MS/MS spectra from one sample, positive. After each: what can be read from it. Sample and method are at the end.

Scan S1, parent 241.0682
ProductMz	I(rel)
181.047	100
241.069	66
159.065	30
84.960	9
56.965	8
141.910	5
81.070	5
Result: [M+Na]+ of C9H14O6: triacetin, CC(=O)OCC(COC(C)=O)OC(C)=O, or an isomer much like it. Likely class: Glycerolipids. Confidence 0.94. It comes off at 67 s.
Peak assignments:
- 81.070 = C6H9+ (C3H5NaO6 lost)
- 159.065 = C7H11O4+ (C2H3NaO2 lost)
- 181.047 = C7H10NaO4+ (C2H4O2 lost)
- 241.069 = C9H14NaO6+ precursor
Possible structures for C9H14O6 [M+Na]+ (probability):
- triacetin, CC(=O)OCC(COC(C)=O)OC(C)=O 0.44
- none of these 0.56

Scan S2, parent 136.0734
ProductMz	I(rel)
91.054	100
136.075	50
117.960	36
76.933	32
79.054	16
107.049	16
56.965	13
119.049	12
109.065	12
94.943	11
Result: Composition C8H10NO+; not identified further. Confidence 0.92. It comes off at 60 s.
Peak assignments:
- 79.054 = C6H7+ (C2H3NO lost)
- 91.054 = C7H7+ (CH3NO lost)
- 107.049 = C7H7O+ (CH3N lost)
- 109.065 = C7H9O+ (HCN lost)
- 119.049 = C8H7O+ (NH3 lost)
- 136.075 = C8H10NO+ precursor

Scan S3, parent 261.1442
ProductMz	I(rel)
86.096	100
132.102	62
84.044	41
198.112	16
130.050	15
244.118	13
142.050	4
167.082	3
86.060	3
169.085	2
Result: Level 2: gamma-Glutamylleucine | C11H20N2O5 | [M+H]+ | N(C(=O)CCC(N)C(=O)O)C(CC(C)C)C(=O)O Stereochemistry is not determined. Compound class: Organic acids and derivatives > Carboxylic acids and derivatives. It comes off at 63 s.
Peak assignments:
- 84.044 = C4H6NO+ (C7H15NO4 lost)
- 86.060 = C4H8NO+ (C7H13NO4 lost)
- 86.096 = C5H12N+ (C6H9NO5 lost)
- 130.050 = C5H8NO3+ (C6H13NO2 lost)
- 132.102 = C6H14NO2+ (C5H7NO3 lost)
- 142.050 = C6H8NO3+ (C5H13NO2 lost)
- 169.085 = C9H13O3+ (C2H8N2O2 lost)
- 198.112 = C10H16NO3+ (CH5NO2 lost)
- 244.118 = C11H18NO5+ (NH3 lost)

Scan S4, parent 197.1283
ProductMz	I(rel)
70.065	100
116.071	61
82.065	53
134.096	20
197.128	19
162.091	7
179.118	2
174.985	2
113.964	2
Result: Composition C10H17N2O2+; not identified further. Likely class: Carboxylic acids and derivatives. Confidence 1.00. It comes off at 57 s.
Peak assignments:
- 70.065 = C4H8N+ (C6H9NO2 lost)
- 82.065 = C5H8N+ (C5H9NO2 lost)
- 116.071 = C5H10NO2+ (C5H7N lost)
- 134.096 = C9H12N+ (CH5NO2 lost)
- 162.091 = C10H12NO+ (H2O + NH3 lost)
- 197.128 = C10H17N2O2+ precursor

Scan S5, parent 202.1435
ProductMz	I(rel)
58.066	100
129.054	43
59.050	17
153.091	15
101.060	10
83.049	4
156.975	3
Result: Composition C10H20NO3+; not identified further. Confidence 0.99. It comes off at 64 s.
Peak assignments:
- 58.066 = C3H8N+ (C7H12O3 lost)
- 59.050 = C3H7O+ (C7H13NO2 lost)
- 101.060 = C5H9O2+ (C5H11NO lost)
- 129.054 = C6H9O3+ (C4H11N lost)
- 153.091 = C9H13O2+ (CH7NO lost)

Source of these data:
Organism or sample type: Mus musculus
Acquired on: Q Exactive
Study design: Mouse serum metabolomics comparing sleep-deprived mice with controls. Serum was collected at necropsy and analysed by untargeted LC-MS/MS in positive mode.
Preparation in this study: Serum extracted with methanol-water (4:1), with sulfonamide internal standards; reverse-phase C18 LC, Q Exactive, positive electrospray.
Health: healthy
Extract: methanol-water (4:1)
Material: serum
Strain: C57BL/6N
Method: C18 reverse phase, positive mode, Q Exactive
Treatment: control (no sleep deprivation)
Title: ONR Primary - plasma
Tags: sleep, GNPS, plasma, metabolomics
